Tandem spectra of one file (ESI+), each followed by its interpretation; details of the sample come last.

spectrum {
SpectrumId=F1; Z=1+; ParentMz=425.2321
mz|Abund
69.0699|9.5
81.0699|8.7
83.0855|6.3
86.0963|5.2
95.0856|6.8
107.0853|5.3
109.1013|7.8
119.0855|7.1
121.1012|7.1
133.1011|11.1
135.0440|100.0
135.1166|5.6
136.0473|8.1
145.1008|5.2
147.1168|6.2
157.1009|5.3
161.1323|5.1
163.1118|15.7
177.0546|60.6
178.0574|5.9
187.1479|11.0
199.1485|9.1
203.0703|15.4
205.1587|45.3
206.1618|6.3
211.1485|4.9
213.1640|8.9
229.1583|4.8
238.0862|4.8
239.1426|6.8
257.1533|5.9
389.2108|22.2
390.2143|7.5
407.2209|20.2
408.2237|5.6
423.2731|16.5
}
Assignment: Composition C26H33O5+; not identified further. Retention 5.7 min.
Annotated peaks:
69.0699 C5H9+
81.0699 C6H9+
83.0855 C6H11+
95.0856 C7H11+
107.0853 C8H11+
109.1013 C8H13+
119.0855 C9H11+
121.1012 C9H13+
133.1011 C10H13+
135.0440 C8H7O2+
135.1166 C10H15+
145.1008 C11H13+
147.1168 C11H15+
157.1009 C12H13+
161.1323 C12H17+
163.1118 C11H15O+
177.0546 C10H9O3+
187.1479 C14H19+
199.1485 C15H19+
203.0703 C12H11O3+
205.1587 C14H21O+
211.1485 C16H19+
213.1640 C16H21+
229.1583 C16H21O+
239.1426 C17H19O+
257.1533 C17H21O2+
389.2108 C26H29O3+ (2 H2O lost)
407.2209 C26H31O4+ (H2O lost)

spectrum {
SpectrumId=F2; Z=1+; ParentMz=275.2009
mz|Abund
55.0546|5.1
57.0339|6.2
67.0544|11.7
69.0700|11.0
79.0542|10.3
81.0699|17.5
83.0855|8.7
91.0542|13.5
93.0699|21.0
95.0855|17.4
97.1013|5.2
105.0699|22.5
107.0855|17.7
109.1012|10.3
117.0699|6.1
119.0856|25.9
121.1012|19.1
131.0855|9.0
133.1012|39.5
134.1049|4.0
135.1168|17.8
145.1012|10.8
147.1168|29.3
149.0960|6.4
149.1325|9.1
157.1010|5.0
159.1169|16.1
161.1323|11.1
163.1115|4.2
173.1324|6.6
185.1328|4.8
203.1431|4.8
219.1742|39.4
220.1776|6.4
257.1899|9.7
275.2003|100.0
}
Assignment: Composition C18H27O2+; not identified further. Class: Fatty Acyls. Retention 5.9 min.
Annotated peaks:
55.0546 C4H7+
57.0339 C3H5O+
67.0544 C5H7+
69.0700 C5H9+
79.0542 C6H7+
81.0699 C6H9+
83.0855 C6H11+
91.0542 C7H7+
93.0699 C7H9+
95.0855 C7H11+
97.1013 C7H13+
105.0699 C8H9+
107.0855 C8H11+
109.1012 C8H13+
117.0699 C9H9+
119.0856 C9H11+
121.1012 C9H13+
131.0855 C10H11+
133.1012 C10H13+
135.1168 C10H15+
145.1012 C11H13+
147.1168 C11H15+
149.0960 C10H13O+
149.1325 C11H17+
157.1010 C12H13+
159.1169 C12H15+
161.1323 C12H17+
163.1115 C11H15O+
173.1324 C13H17+
185.1328 C14H17+ (C4H10O2 lost)
203.1431 C14H19O+ (C4H8O lost)
219.1742 C15H23O+ (C3H4O lost)
257.1899 C18H25O+ (H2O lost)
275.2003 C18H27O2+ (precursor)

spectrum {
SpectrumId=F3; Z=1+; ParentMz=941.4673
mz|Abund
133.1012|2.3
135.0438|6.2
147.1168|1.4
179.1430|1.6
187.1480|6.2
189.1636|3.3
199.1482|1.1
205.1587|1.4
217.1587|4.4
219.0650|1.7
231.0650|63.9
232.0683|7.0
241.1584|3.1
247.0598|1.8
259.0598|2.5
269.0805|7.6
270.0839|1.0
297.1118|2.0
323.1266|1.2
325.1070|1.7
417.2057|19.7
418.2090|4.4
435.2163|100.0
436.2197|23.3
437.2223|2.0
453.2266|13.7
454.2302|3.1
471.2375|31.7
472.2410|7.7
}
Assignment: Composition C54H69O14+; not identified further. Retention 5.2 min.
Annotated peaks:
135.0438 C8H7O2+
187.1480 C14H19+
217.1587 C15H21O+
231.0650 C13H11O4+
269.0805 C16H13O4+
417.2057 C27H29O4+
435.2163 C27H31O5+
453.2266 C27H33O6+
471.2375 C27H35O7+
Ranked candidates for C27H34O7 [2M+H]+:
19% Arigsugacin I, COc1ccc(-c2cc3c(c(=O)o2)CC2(O)C(C)(CCC4(O)C(C)(C)C(O)CCC24C)O3)cc1
4% COc1ccc(-c2cc3c(c(=O)o2)C(O)C2C(C)(CCC4(O)C(C)(C)C(O)CCC24C)O3)cc1 (in silico)
77% something else

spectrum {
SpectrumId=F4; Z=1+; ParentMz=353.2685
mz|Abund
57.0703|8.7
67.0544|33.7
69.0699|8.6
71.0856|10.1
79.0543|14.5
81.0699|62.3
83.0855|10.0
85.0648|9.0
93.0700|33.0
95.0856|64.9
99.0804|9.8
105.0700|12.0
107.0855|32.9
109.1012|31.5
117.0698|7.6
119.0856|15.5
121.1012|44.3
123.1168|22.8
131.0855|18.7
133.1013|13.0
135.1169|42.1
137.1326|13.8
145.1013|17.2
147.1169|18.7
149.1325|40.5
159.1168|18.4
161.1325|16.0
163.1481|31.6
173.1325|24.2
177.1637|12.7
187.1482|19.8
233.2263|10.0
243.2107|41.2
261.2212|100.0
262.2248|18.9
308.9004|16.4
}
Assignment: Lipid MG 18:3 (C21H36O4, [M+H]+); chains and positions are not fixed. Retention 5.7 min.
Annotated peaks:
57.0703 C4H9+
67.0544 C5H7+
69.0699 C5H9+
71.0856 C5H11+
79.0543 C6H7+
81.0699 C6H9+
83.0855 C6H11+
85.0648 C5H9O+
93.0700 C7H9+
95.0856 C7H11+
99.0804 C6H11O+
105.0700 C8H9+
107.0855 C8H11+
109.1012 C8H13+
117.0698 C9H9+
119.0856 C9H11+
121.1012 C9H13+
123.1168 C9H15+
131.0855 C10H11+
133.1013 C10H13+
135.1169 C10H15+
137.1326 C10H17+
145.1013 C11H13+
147.1169 C11H15+
149.1325 C11H17+
159.1168 C12H15+
161.1325 C12H17+
163.1481 C12H19+
173.1325 C13H17+
177.1637 C13H21+
187.1482 C14H19+
233.2263 C17H29+
243.2107 C18H27+
261.2212 C18H29O+ (C3H8O3 lost)

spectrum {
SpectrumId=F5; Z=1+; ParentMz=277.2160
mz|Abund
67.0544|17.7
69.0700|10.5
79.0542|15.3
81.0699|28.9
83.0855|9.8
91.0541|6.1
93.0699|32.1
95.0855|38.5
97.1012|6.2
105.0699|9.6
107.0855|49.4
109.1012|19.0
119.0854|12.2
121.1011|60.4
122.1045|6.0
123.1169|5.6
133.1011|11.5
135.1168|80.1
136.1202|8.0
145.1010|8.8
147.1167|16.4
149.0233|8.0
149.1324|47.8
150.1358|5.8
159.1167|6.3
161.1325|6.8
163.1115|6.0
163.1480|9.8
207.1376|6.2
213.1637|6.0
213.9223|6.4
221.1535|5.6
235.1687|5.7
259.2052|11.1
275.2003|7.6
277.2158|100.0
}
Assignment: Composition C18H29O2+; not identified further. Retention 4.8 min.
Annotated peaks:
67.0544 C5H7+
69.0700 C5H9+
79.0542 C6H7+
81.0699 C6H9+
83.0855 C6H11+
91.0541 C7H7+
93.0699 C7H9+
95.0855 C7H11+
97.1012 C7H13+
105.0699 C8H9+
107.0855 C8H11+
109.1012 C8H13+
119.0854 C9H11+
121.1011 C9H13+
123.1169 C9H15+
133.1011 C10H13+
135.1168 C10H15+
145.1010 C11H13+
147.1167 C11H15+
149.1324 C11H17+
159.1167 C12H15+
161.1325 C12H17+
163.1115 C11H15O+
163.1480 C12H19+
207.1376 C13H19O2+ (C5H10 lost)
213.1637 C16H21+ (C2H8O2 lost)
221.1535 C14H21O2+ (C4H8 lost)
235.1687 C15H23O2+ (C3H6 lost)
259.2052 C18H27O+ (H2O lost)
277.2158 C18H29O2+ (precursor)

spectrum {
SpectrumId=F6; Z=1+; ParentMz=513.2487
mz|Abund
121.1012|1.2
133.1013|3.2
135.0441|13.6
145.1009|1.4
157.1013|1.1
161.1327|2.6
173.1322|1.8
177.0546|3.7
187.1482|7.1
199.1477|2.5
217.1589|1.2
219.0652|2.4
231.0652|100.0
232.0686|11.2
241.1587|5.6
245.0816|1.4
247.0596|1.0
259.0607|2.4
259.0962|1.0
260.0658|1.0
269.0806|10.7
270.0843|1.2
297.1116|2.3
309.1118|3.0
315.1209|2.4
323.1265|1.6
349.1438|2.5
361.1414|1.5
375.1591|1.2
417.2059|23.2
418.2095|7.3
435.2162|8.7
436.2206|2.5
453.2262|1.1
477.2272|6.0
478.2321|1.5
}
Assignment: C29H37O8+; most likely C29H36O8 as [M+H]+. No structure assigned. Class: Naphthopyrans. Retention 5.5 min.
Annotated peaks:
135.0441 C8H7O2+
187.1482 C14H19+
231.0652 C13H11O4+
241.1587 C17H21O+
269.0806 C16H13O4+
417.2059 C27H29O4+ (C2H8O4 lost)
435.2162 C27H31O5+ (C2H6O3 lost)
477.2272 C29H33O6+ (2 H2O lost)
Ranked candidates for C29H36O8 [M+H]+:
21% Arisugacin D, COc1ccc(-c2cc3c(c(=O)o2)CC2(O)C(C)(CCC4(O)C(C)(C)C(OC(C)=O)CCC24C)O3)cc1
79% something else

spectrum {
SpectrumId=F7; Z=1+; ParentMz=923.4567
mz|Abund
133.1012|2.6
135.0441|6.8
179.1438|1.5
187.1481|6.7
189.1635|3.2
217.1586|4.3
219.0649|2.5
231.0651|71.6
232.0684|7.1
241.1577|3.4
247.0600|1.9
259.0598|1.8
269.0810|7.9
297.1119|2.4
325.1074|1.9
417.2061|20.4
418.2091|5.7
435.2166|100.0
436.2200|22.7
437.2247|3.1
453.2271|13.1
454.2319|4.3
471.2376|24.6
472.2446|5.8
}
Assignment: Composition C54H67O13+; not identified further. This ion alone may not settle the call. Retention 5.2 min.
Annotated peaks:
135.0441 C8H7O2+
187.1481 C14H19+
217.1586 C15H21O+
231.0651 C13H11O4+
269.0810 C16H13O4+
417.2061 C27H29O4+
435.2166 C27H31O5+
453.2271 C27H33O6+
471.2376 C27H35O7+

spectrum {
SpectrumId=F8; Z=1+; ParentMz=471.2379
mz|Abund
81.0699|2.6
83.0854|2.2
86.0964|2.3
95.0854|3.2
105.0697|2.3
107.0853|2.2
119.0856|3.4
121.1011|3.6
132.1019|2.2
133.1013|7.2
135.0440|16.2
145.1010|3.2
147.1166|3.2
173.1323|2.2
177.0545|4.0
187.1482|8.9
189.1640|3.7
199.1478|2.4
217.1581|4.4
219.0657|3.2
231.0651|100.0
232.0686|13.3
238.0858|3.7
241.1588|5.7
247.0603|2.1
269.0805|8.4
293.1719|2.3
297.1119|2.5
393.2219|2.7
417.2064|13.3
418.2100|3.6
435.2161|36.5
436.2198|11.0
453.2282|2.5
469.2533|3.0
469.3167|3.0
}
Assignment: C27H35O7+; most likely C27H34O7 as [M+H]+. No structure assigned. Class: Naphthopyrans. Retention 5.4 min.
Annotated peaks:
133.1013 C10H13+
135.0440 C8H7O2+
177.0545 C10H9O3+
187.1482 C14H19+
217.1581 C15H21O+
231.0651 C13H11O4+
241.1588 C17H21O+
269.0805 C16H13O4+
417.2064 C27H29O4+ (3 H2O lost)
435.2161 C27H31O5+ (2 H2O lost)
Ranked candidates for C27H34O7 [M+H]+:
6% Arigsugacin I, COc1ccc(-c2cc3c(c(=O)o2)CC2(O)C(C)(CCC4(O)C(C)(C)C(O)CCC24C)O3)cc1
4% COc1ccc(-c2cc3c(c(=O)o2)C(O)C2C(C)(CCC4(O)C(C)(C)C(O)CCC24C)O3)cc1 (in silico)
90% something else

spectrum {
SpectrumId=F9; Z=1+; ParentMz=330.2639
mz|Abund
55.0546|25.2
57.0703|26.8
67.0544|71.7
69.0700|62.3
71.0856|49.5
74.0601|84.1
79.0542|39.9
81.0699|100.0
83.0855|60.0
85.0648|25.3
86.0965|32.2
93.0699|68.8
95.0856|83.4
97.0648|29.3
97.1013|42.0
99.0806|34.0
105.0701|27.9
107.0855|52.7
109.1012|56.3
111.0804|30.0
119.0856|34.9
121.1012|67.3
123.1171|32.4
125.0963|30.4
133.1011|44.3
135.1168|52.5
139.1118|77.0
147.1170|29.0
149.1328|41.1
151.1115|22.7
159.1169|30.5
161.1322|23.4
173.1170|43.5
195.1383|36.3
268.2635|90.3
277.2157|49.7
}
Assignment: Composition C18H36NO4+; not identified further. Retention 5.4 min.
Annotated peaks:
55.0546 C4H7+
57.0703 C4H9+
67.0544 C5H7+
69.0700 C5H9+
71.0856 C5H11+
79.0542 C6H7+
81.0699 C6H9+
83.0855 C6H11+
85.0648 C5H9O+
93.0699 C7H9+
95.0856 C7H11+
97.0648 C6H9O+
97.1013 C7H13+
99.0806 C6H11O+
105.0701 C8H9+
107.0855 C8H11+
109.1012 C8H13+
111.0804 C7H11O+
119.0856 C9H11+
121.1012 C9H13+
123.1171 C9H15+
125.0963 C8H13O+
133.1011 C10H13+
135.1168 C10H15+
139.1118 C9H15O+
147.1170 C11H15+
149.1328 C11H17+
151.1115 C10H15O+
159.1169 C12H15+
161.1322 C12H17+
173.1170 C9H17O3+
268.2635 C17H34NO+ (CH2O3 lost)
277.2157 C18H29O2+ (2 H2O + NH3 lost)

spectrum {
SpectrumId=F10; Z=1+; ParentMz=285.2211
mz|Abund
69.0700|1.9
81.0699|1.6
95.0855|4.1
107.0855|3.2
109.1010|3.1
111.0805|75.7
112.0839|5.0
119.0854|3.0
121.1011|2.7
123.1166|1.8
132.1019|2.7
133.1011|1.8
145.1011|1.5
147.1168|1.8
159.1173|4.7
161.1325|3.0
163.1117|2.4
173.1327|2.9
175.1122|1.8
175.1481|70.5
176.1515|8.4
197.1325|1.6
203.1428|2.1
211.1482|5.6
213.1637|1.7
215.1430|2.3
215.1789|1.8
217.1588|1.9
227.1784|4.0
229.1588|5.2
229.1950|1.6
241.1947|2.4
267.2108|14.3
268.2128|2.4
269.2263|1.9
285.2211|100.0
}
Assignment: Composition C20H29O+; not identified further. Retention 5.7 min.
Annotated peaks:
95.0855 C7H11+
107.0855 C8H11+
109.1010 C8H13+
111.0805 C7H11O+
159.1173 C12H15+
175.1481 C13H19+
211.1482 C16H19+ (C4H10O lost)
229.1588 C16H21O+ (C4H8 lost)
267.2108 C20H27+ (H2O lost)
285.2211 C20H29O+ (precursor)

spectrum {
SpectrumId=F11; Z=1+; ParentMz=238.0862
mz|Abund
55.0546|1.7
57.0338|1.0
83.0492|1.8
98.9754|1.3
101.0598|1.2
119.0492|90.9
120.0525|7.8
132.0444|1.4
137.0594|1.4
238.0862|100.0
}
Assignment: Best ion formula, uncertain: C15H12NO2+. Retention 5.5 min.
Annotated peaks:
119.0492 C8H7O+
238.0862 C15H12NO2+ (precursor)

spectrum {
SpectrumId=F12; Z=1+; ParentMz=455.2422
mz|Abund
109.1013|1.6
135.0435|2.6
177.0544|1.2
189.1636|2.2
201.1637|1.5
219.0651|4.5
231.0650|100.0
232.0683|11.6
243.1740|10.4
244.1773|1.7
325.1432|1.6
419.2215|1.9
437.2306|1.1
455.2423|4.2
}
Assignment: Composition C27H35O6+; not identified further. Class: Naphthopyrans. Retention 5.0 min.
Annotated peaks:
219.0651 C12H11O4+
231.0650 C13H11O4+
243.1740 C17H23O+
455.2423 C27H35O6+ (precursor)

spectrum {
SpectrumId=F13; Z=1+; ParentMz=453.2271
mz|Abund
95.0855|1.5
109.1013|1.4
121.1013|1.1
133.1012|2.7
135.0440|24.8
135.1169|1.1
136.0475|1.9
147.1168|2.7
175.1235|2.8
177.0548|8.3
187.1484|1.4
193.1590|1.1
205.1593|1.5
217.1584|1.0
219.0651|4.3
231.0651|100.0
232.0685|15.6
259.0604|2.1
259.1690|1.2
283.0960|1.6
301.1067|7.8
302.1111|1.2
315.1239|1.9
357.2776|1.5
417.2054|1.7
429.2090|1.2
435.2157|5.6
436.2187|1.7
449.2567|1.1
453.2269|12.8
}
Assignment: C27H33O6+; most likely C27H32O6 as [M+H]+. No structure assigned. Class: Naphthopyrans. Retention 5.5 min.
Annotated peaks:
135.0440 C8H7O2+
177.0548 C10H9O3+
219.0651 C12H11O4+
231.0651 C13H11O4+
301.1067 C17H17O5+
435.2157 C27H31O5+ (H2O lost)
453.2269 C27H33O6+ (precursor)
Ranked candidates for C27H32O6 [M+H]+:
6% COc1ccc(-c2cc3c(c(=O)o2)CC2(O)C(C)(CCC4C(C)(C)C(=O)CCC42C)O3)cc1
5% Arisugacin C, COc1ccc(-c2cc3c(c(=O)o2)CC2C(C)(CCC4(O)C(C)(C)C(=O)CCC24C)O3)cc1
4% COc1ccc(-c2cc3c(c(=O)o2)C=C2C(C)(CCC4(O)C(C)(C)CCC(O)C24C)O3)cc1
85% something else

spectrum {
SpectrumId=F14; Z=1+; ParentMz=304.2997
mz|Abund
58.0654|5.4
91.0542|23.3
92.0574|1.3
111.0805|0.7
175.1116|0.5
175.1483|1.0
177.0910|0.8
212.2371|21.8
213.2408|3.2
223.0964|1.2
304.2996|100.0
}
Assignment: Benzododecinium, CCCCCCCCCCCC[N+](C)(C)Cc1ccccc1 or a close isomer (C21H38N, [M]+). Class: Benzene and substituted derivatives. Retention 5.6 min.
Annotated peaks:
58.0654 C3H8N+
91.0542 C7H7+
175.1483 C13H19+
212.2371 C14H30N+ (C7H8 lost)
304.2996 C21H38N+ (precursor)
Ranked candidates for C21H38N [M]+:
47% Benzododecinium, CCCCCCCCCCCC[N+](C)(C)Cc1ccccc1
53% something else

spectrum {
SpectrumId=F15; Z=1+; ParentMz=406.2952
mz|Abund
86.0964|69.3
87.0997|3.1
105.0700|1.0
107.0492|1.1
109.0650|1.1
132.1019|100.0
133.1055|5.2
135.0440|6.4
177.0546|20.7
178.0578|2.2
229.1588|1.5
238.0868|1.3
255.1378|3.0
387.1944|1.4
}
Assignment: C24H40NO4+; most likely C24H39NO4 as [M+H]+. No structure assigned. Class: Carboxylic acids and derivatives. Retention 4.9 min.
Annotated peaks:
86.0964 C5H12N+
132.1019 C6H14NO2+
135.0440 C8H7O2+
177.0546 C10H9O3+

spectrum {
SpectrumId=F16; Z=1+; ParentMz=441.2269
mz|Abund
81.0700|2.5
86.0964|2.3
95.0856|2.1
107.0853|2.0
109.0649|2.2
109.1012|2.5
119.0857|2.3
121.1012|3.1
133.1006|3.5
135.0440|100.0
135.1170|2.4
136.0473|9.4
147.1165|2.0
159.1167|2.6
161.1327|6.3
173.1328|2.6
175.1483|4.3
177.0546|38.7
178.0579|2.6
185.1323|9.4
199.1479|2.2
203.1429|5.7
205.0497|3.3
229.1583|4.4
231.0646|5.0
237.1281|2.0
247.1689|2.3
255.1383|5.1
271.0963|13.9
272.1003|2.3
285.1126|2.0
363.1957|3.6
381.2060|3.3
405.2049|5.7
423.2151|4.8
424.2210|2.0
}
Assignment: Composition C26H33O6+; not identified further. Retention 5.1 min.
Annotated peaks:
135.0440 C8H7O2+
161.1327 C12H17+
175.1483 C13H19+
177.0546 C10H9O3+
185.1323 C14H17+
203.1429 C14H19O+
229.1583 C16H21O+
231.0646 C13H11O4+
255.1383 C17H19O2+
271.0963 C16H15O4+
405.2049 C26H29O4+ (2 H2O lost)

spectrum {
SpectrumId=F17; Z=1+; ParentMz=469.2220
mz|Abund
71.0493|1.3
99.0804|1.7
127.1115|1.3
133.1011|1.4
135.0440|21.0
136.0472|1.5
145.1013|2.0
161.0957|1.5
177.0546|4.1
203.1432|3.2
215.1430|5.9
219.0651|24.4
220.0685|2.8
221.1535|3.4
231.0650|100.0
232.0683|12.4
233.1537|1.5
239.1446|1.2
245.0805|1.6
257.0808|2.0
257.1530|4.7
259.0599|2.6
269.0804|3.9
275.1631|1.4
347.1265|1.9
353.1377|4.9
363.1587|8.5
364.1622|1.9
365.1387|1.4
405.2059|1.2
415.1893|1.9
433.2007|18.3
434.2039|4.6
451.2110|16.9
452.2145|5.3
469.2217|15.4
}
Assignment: Composition C27H33O7+; not identified further. Retention 4.8 min.
Annotated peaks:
135.0440 C8H7O2+
177.0546 C10H9O3+
215.1430 C15H19O+
219.0651 C12H11O4+
231.0650 C13H11O4+
257.1530 C17H21O2+
353.1377 C21H21O5+
363.1587 C23H23O4+
433.2007 C27H29O5+ (2 H2O lost)
451.2110 C27H31O6+ (H2O lost)
469.2217 C27H33O7+ (precursor)

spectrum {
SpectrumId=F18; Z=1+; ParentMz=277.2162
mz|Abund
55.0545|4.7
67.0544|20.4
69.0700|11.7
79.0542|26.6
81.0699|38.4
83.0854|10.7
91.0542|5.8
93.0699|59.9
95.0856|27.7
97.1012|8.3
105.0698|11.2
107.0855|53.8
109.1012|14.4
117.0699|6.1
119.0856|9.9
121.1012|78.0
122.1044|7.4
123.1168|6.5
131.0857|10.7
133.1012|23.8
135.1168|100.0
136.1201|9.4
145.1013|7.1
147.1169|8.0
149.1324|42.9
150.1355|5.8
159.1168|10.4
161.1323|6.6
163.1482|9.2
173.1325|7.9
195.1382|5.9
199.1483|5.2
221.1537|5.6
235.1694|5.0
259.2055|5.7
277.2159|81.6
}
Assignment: Composition C18H29O2+; not identified further. Retention 5.6 min.
Annotated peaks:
55.0545 C4H7+
67.0544 C5H7+
69.0700 C5H9+
79.0542 C6H7+
81.0699 C6H9+
83.0854 C6H11+
91.0542 C7H7+
93.0699 C7H9+
95.0856 C7H11+
97.1012 C7H13+
105.0698 C8H9+
107.0855 C8H11+
109.1012 C8H13+
117.0699 C9H9+
119.0856 C9H11+
121.1012 C9H13+
123.1168 C9H15+
131.0857 C10H11+
133.1012 C10H13+
135.1168 C10H15+
145.1013 C11H13+
147.1169 C11H15+
149.1324 C11H17+
159.1168 C12H15+
161.1323 C12H17+
163.1482 C12H19+
173.1325 C13H17+
195.1382 C12H19O2+ (C6H10 lost)
199.1483 C15H19+ (C3H10O2 lost)
221.1537 C14H21O2+ (C4H8 lost)
235.1694 C15H23O2+ (C3H6 lost)
259.2055 C18H27O+ (H2O lost)
277.2159 C18H29O2+ (precursor)

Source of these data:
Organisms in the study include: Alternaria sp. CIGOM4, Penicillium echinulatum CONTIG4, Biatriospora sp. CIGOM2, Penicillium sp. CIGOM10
MS platform: Q Exactive Plus
Material: rice culture organic extract
Data set: CIGOM SELECTED 15 g 20210726 MASSIVE
MassIVE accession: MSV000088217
